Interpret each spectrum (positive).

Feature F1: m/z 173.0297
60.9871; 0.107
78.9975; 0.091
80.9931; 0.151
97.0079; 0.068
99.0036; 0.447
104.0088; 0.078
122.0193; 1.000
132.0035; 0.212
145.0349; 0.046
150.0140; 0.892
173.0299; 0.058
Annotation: No confident match or formula. Eluted at 8.8 min.

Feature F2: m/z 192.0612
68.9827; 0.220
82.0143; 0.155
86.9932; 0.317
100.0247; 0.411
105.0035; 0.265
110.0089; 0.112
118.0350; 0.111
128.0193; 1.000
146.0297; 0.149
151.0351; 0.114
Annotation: Unassigned. Eluted at 8.5 min.

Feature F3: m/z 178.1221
55.0548; 0.127 C4H7+ (loss of C7H9NO)
58.0658; 0.247 C3H8N+ (loss of C8H8O)
71.9908; 0.367
88.0220; 0.063
91.0546; 1.000 C7H7+ (loss of C4H9NO)
114.0374; 0.366
119.0492; 0.504 C8H7O+ (loss of C3H9N)
178.1224; 0.879 C11H16NO+ (precursor)
Annotation: The ion is C11H16NO+. Confidence 1.00. Eluted at 9.0 min.
Chance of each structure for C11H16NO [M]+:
- trimethyl-(2-oxo-1-phenylethyl)azanium, C[N+](C)(C)C(C=O)c1ccccc1 9%
- (4-formylphenyl)methyl-trimethylazanium, C[N+](C)(C)Cc1ccc(C=O)cc1 9%
- trimethyl(phenacyl)azanium, C[N+](C)(C)CC(=O)c1ccccc1 7%
- something else 75%

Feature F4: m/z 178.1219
55.0548; 0.090 C4H7+ (loss of C7H9NO)
58.0658; 0.271 C3H8N+ (loss of C8H8O)
71.9908; 0.282
88.0219; 0.053
91.0547; 1.000 C7H7+ (loss of C4H9NO)
114.0374; 0.269
119.0493; 0.496 C8H7O+ (loss of C3H9N)
178.1225; 0.871 C11H16NO+ (precursor)
Annotation: The ion is C11H16NO+. Confidence 1.00. Eluted at 9.4 min.
Chance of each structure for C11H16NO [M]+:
- trimethyl-(2-oxo-1-phenylethyl)azanium, C[N+](C)(C)C(C=O)c1ccccc1 9%
- (4-formylphenyl)methyl-trimethylazanium, C[N+](C)(C)Cc1ccc(C=O)cc1 9%
- trimethyl(phenacyl)azanium, C[N+](C)(C)CC(=O)c1ccccc1 7%
- something else 75%

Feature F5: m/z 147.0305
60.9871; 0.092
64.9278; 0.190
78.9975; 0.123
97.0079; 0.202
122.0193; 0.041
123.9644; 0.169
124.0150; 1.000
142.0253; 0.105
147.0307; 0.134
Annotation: Not annotated. Eluted at 9.3 min.

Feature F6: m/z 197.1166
67.0548; 0.120 C5H7+ (loss of C6H10O3)
71.0133; 1.000 C3H3O2+ (loss of C8H14O)
72.9377; 0.086
91.0547; 0.069 C7H7+ (loss of C4H10O3)
93.0704; 0.079 C7H9+ (loss of C4H8O3)
105.0702; 0.092 C8H9+ (loss of C3H8O3)
107.0858; 0.159 C8H11+ (loss of C3H6O3)
109.1013; 0.203 C8H13+ (loss of C3H4O3)
125.0962; 0.089 C8H13O+ (loss of C3H4O2)
133.1012; 0.098 C10H13+ (loss of CH2O2 + H2O)
135.1168; 0.081 C10H15+ (loss of CH2O3)
155.1065; 0.567 C9H15O2+ (loss of C2H2O)
179.1064; 0.164 C11H15O2+ (loss of H2O)
197.1171; 0.409 C11H17O3+ (precursor)
Annotation: The ion is C11H17O3+. Confidence 0.99. Eluted at 8.6 min.

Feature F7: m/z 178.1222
55.0549; 0.077 C4H7+ (loss of C7H9NO)
58.0657; 0.237 C3H8N+ (loss of C8H8O)
71.9908; 0.235
88.0220; 0.065
91.0546; 1.000 C7H7+ (loss of C4H9NO)
114.0373; 0.274
119.0492; 0.479 C8H7O+ (loss of C3H9N)
178.1224; 0.745 C11H16NO+ (precursor)
Annotation: The ion is C11H16NO+. Confidence 1.00. Eluted at 9.7 min.
Chance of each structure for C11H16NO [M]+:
- trimethyl-(2-oxo-1-phenylethyl)azanium, C[N+](C)(C)C(C=O)c1ccccc1 9%
- (4-formylphenyl)methyl-trimethylazanium, C[N+](C)(C)Cc1ccc(C=O)cc1 9%
- trimethyl(phenacyl)azanium, C[N+](C)(C)CC(=O)c1ccccc1 7%
- something else 75%

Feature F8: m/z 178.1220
55.0548; 0.098 C4H7+ (loss of C7H9NO)
58.0657; 0.274 C3H8N+ (loss of C8H8O)
71.9908; 0.358
88.0220; 0.054
91.0546; 1.000 C7H7+ (loss of C4H9NO)
114.0374; 0.328
119.0493; 0.471 C8H7O+ (loss of C3H9N)
178.1224; 0.791 C11H16NO+ (precursor)
Annotation: The ion is C11H16NO+. Confidence 1.00. Eluted at 9.2 min.
Chance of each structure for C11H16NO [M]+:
- trimethyl-(2-oxo-1-phenylethyl)azanium, C[N+](C)(C)C(C=O)c1ccccc1 9%
- (4-formylphenyl)methyl-trimethylazanium, C[N+](C)(C)Cc1ccc(C=O)cc1 9%
- trimethyl(phenacyl)azanium, C[N+](C)(C)CC(=O)c1ccccc1 7%
- something else 75%

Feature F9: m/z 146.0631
55.0548; 1.000 C4H7+ (loss of C2H5NOS)
61.0112; 0.485 C2H5S+ (loss of C4H7NO)
65.0061; 0.325 CH5OS+ (loss of C5H7N)
67.0548; 0.058 C5H7+ (loss of CH5NOS)
70.0656; 0.063 C4H8N+ (loss of C2H4OS)
75.0268; 0.123 C3H7S+ (loss of C3H5NO)
81.0339; 0.085 C5H5O+ (loss of CH7NS)
82.0656; 0.363 C5H8N+ (loss of CH4OS)
87.0267; 0.371 C4H7S+ (loss of C2H5NO)
98.0603; 0.238 C5H8NO+ (loss of CH4S)
101.0422; 0.330 C5H9S+ (loss of CH3NO)
122.0193; 0.069
129.0368; 0.091 C6H9OS+ (loss of NH3)
146.0632; 0.426 C6H12NOS+ (precursor)
Annotation: The ion is C6H12NOS+. Likely class: Sulfoxides. Confidence 1.00. Eluted at 9.2 min.

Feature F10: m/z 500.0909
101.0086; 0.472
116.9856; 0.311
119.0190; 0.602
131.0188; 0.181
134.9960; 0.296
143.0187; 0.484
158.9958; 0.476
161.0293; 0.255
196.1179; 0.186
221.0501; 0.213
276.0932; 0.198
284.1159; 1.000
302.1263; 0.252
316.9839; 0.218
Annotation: No annotation. Eluted at 9.1 min.

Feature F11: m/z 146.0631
55.0549; 1.000 C4H7+ (loss of C2H5NOS)
58.9956; 0.081 C2H3S+ (loss of C4H9NO)
61.0112; 0.483 C2H5S+ (loss of C4H7NO)
65.0061; 0.337 CH5OS+ (loss of C5H7N)
70.0656; 0.094 C4H8N+ (loss of C2H4OS)
75.0269; 0.093 C3H7S+ (loss of C3H5NO)
81.0340; 0.093 C5H5O+ (loss of CH7NS)
82.0656; 0.372 C5H8N+ (loss of CH4OS)
87.0267; 0.314 C4H7S+ (loss of C2H5NO)
98.0604; 0.240 C5H8NO+ (loss of CH4S)
101.0422; 0.314 C5H9S+ (loss of CH3NO)
118.0653; 0.103
129.0368; 0.108 C6H9OS+ (loss of NH3)
146.0634; 0.349 C6H12NOS+ (precursor)
Annotation: The ion is C6H12NOS+. Confidence 1.00. Eluted at 8.8 min.

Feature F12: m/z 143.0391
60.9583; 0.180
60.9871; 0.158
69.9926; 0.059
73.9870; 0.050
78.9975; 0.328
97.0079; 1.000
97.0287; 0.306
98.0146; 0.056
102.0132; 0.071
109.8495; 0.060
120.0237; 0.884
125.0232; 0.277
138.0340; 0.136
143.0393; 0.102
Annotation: Unassigned. Eluted at 8.7 min.

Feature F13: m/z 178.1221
55.0549; 0.116 C4H7+ (loss of C7H9NO)
58.0657; 0.228 C3H8N+ (loss of C8H8O)
71.9908; 0.396
88.0220; 0.056
91.0546; 1.000 C7H7+ (loss of C4H9NO)
114.0374; 0.412
119.0493; 0.455 C8H7O+ (loss of C3H9N)
178.1224; 0.679 C11H16NO+ (precursor)
Annotation: The ion is C11H16NO+. Confidence 1.00. Eluted at 8.8 min.
Chance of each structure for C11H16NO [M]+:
- trimethyl-(2-oxo-1-phenylethyl)azanium, C[N+](C)(C)C(C=O)c1ccccc1 9%
- (4-formylphenyl)methyl-trimethylazanium, C[N+](C)(C)Cc1ccc(C=O)cc1 9%
- trimethyl(phenacyl)azanium, C[N+](C)(C)CC(=O)c1ccccc1 7%
- something else 75%

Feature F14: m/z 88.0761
60.0450; 1.000 C2H6NO+ (loss of C2H4)
70.0657; 0.362 C4H8N+ (loss of H2O)
71.0497; 0.042 C4H7O+ (loss of NH3)
88.0761; 0.257 C4H10NO+ (precursor)
Annotation: C4H10NO+; most likely C4H9NO as [M+H]+. No structure assigned. Confidence 0.90. Eluted at 8.8 min.
Chance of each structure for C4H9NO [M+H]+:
- N-ethylacetamide, CCNC(C)=O 40%
- 3-methylazetidin-2-ol, CC1CNC1O 6%
- 1-methylazetidin-2-ol, CN1CCC1O 6%
- 2-methylazetidin-2-ol, CC1(O)CCN1 4%
- something else 44%

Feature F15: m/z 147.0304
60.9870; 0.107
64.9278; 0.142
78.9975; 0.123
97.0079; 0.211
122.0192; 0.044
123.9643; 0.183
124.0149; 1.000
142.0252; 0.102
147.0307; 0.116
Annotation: Not annotated. Eluted at 9.1 min.

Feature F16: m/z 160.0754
69.0705; 0.068
72.0813; 0.051
95.0495; 0.090 C6H7O+ (loss of C4H3N)
96.0812; 0.069
103.0545; 0.396 C8H7+ (loss of C2H3NO)
117.0574; 0.204 C8H7N+•
128.0493; 0.062 C9H6N+ (loss of CH4O)
130.0652; 0.911 C9H8N+ (loss of CH2O)
132.0807; 0.248 C9H10N+ (loss of CO)
145.0521; 0.099 C9H7NO+•
146.0599; 0.045 C9H8NO+ (loss of CH2)
148.0755; 0.228
158.0711; 0.128
160.0755; 1.000
Annotation: The ion is C10H10NO+. Likely class: Indoles and derivatives. Confidence 1.00. Eluted at 8.5 min.

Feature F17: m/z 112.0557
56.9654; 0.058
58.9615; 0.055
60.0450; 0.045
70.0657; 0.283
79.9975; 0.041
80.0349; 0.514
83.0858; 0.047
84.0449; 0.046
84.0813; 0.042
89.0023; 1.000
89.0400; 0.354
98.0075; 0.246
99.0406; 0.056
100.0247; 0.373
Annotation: Unknown. Eluted at 8.8 min.

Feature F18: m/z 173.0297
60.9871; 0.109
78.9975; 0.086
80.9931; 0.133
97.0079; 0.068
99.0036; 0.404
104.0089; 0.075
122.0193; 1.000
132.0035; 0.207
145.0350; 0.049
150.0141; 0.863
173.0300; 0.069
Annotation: Not annotated. Eluted at 9.6 min.

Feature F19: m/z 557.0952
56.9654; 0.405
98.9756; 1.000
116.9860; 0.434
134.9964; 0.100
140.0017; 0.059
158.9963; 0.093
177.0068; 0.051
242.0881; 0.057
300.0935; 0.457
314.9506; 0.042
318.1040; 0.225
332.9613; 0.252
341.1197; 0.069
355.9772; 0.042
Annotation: Not annotated. Eluted at 9.1 min.

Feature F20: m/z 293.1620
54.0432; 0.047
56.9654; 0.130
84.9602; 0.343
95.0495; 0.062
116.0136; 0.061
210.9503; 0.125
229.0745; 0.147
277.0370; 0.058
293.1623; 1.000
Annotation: Unknown. Eluted at 8.9 min.

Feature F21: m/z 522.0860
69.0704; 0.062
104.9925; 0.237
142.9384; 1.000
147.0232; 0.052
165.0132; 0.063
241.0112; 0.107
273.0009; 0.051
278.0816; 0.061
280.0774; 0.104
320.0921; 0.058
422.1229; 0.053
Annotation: No confident match or formula. Eluted at 9.1 min.

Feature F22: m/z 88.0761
60.0450; 1.000 C2H6NO+ (loss of C2H4)
70.0657; 0.372 C4H8N+ (loss of H2O)
71.0497; 0.050 C4H7O+ (loss of NH3)
88.0761; 0.282 C4H10NO+ (precursor)
Annotation: C4H10NO+; most likely C4H9NO as [M+H]+. No structure assigned. Confidence 0.90. Eluted at 8.5 min.
Chance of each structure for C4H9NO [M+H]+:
- N-ethylacetamide, CCNC(C)=O 40%
- 3-methylazetidin-2-ol, CC1CNC1O 6%
- 1-methylazetidin-2-ol, CN1CCC1O 6%
- 2-methylazetidin-2-ol, CC1(O)CCN1 4%
- something else 44%

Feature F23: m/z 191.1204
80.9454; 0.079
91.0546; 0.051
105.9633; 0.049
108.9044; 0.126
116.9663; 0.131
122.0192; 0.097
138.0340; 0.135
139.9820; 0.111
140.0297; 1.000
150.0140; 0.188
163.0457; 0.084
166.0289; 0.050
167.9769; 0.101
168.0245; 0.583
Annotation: No confident match or formula. Eluted at 9.6 min.

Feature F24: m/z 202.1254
55.0549; 0.134
65.0061; 0.145
67.0548; 0.128
69.0704; 0.083
79.0547; 0.204 C6H7+ (loss of C4H13NOS)
81.0704; 0.100 C6H9+ (loss of C4H11NOS)
82.0656; 0.188 C5H8N+ (loss of C5H12OS)
91.0546; 0.064
93.0703; 0.342 C7H9+ (loss of C3H11NOS)
95.0859; 0.087 C7H11+ (loss of C3H9NOS)
96.0811; 0.189 C6H10N+ (loss of C4H10OS)
121.1012; 0.079 C9H13+ (loss of CH7NOS)
138.1276; 0.436 C9H16N+ (loss of CH4OS)
202.1257; 1.000 C10H20NOS+ (precursor)
Annotation: [M+H]+ of C10H19NOS. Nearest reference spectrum 9-methanesulfinylnonanenitrile, CS(=O)CCCCCCCCC#N; the fit is partial, so an isomer is as likely. Compound class: Organosulfur compounds / Sulfoxides. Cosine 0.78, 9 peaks. Eluted at 8.5 min.

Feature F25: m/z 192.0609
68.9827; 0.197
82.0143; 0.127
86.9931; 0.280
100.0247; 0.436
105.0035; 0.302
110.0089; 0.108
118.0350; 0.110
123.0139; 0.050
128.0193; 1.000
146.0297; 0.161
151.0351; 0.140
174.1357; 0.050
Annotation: No confident match or formula. Eluted at 9.5 min.

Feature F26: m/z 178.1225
55.0549; 0.176 C4H7+ (loss of C7H9NO)
58.0657; 0.240 C3H8N+ (loss of C8H8O)
71.9908; 0.526
88.0219; 0.058
91.0546; 1.000 C7H7+ (loss of C4H9NO)
114.0374; 0.523
119.0493; 0.467 C8H7O+ (loss of C3H9N)
178.1224; 0.711 C11H16NO+ (precursor)
Annotation: The ion is C11H16NO+. Confidence 1.00. Eluted at 8.5 min.
Chance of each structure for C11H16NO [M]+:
- trimethyl-(2-oxo-1-phenylethyl)azanium, C[N+](C)(C)C(C=O)c1ccccc1 9%
- (4-formylphenyl)methyl-trimethylazanium, C[N+](C)(C)Cc1ccc(C=O)cc1 9%
- trimethyl(phenacyl)azanium, C[N+](C)(C)CC(=O)c1ccccc1 7%
- something else 75%

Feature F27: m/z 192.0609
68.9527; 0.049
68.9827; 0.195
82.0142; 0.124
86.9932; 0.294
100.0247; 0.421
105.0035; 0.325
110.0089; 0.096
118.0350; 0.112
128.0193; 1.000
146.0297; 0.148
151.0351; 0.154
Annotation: Unassigned. Eluted at 8.9 min.

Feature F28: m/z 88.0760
60.0450; 1.000 C2H6NO+ (loss of C2H4)
70.0657; 0.364 C4H8N+ (loss of H2O)
71.0497; 0.041 C4H7O+ (loss of NH3)
88.0761; 0.274 C4H10NO+ (precursor)
Annotation: C4H10NO+; most likely C4H9NO as [M+H]+. No structure assigned. Confidence 0.90. Eluted at 9.1 min.
Chance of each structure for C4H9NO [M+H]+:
- N-ethylacetamide, CCNC(C)=O 40%
- 3-methylazetidin-2-ol, CC1CNC1O 6%
- 1-methylazetidin-2-ol, CN1CCC1O 6%
- 2-methylazetidin-2-ol, CC1(O)CCN1 4%
- something else 44%

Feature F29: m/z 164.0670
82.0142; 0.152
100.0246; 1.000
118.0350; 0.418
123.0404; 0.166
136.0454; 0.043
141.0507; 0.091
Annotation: No annotation. Eluted at 9.4 min.

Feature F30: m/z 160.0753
95.0495; 0.086 C6H7O+ (loss of C4H3N)
103.0545; 0.377 C8H7+ (loss of C2H3NO)
117.0574; 0.188 C8H7N+•
128.0494; 0.083 C9H6N+ (loss of CH4O)
130.0651; 0.950 C9H8N+ (loss of CH2O)
132.0807; 0.234 C9H10N+ (loss of CO)
145.0520; 0.100 C9H7NO+•
146.0599; 0.047 C9H8NO+ (loss of CH2)
148.0755; 0.233
158.0711; 0.115
160.0755; 1.000
Annotation: The ion is C10H10NO+. Likely class: Indoles and derivatives. Confidence 1.00. Eluted at 8.7 min.

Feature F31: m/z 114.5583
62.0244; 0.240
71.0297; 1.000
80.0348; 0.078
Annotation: No annotation. Eluted at 8.4 min.

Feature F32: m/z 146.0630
53.0392; 0.061 C4H5+ (loss of C2H7NOS)
55.0548; 1.000 C4H7+ (loss of C2H5NOS)
61.0112; 0.581 C2H5S+ (loss of C4H7NO)
65.0061; 0.368 CH5OS+ (loss of C5H7N)
70.0657; 0.077 C4H8N+ (loss of C2H4OS)
75.0268; 0.121 C3H7S+ (loss of C3H5NO)
81.0340; 0.103 C5H5O+ (loss of CH7NS)
82.0656; 0.452 C5H8N+ (loss of CH4OS)
87.0267; 0.317 C4H7S+ (loss of C2H5NO)
98.0603; 0.226 C5H8NO+ (loss of CH4S)
101.0422; 0.324 C5H9S+ (loss of CH3NO)
118.0652; 0.071
129.0369; 0.092 C6H9OS+ (loss of NH3)
146.0632; 0.368 C6H12NOS+ (precursor)
Annotation: The ion is C6H12NOS+. Likely class: Sulfoxides. Confidence 1.00. Eluted at 9.6 min.

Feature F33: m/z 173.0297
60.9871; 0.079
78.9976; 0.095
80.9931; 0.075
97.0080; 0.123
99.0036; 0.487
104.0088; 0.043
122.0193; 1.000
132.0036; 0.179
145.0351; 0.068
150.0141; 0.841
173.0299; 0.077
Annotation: No confident match or formula. Eluted at 8.6 min.

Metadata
Species: Arabidopsis thaliana
MS platform: Q Exactive
This injection: extract: methanol-water (1:1); time: 0 h after wounding; treatment: wounding; setting: far-red enriched light; genotype: sulfotransferase 2a mutant; material: leaves; method: C18 reverse phase, positive ESI, Q Exactive
Project: Athaliana WT mutant 0-6h positive mode
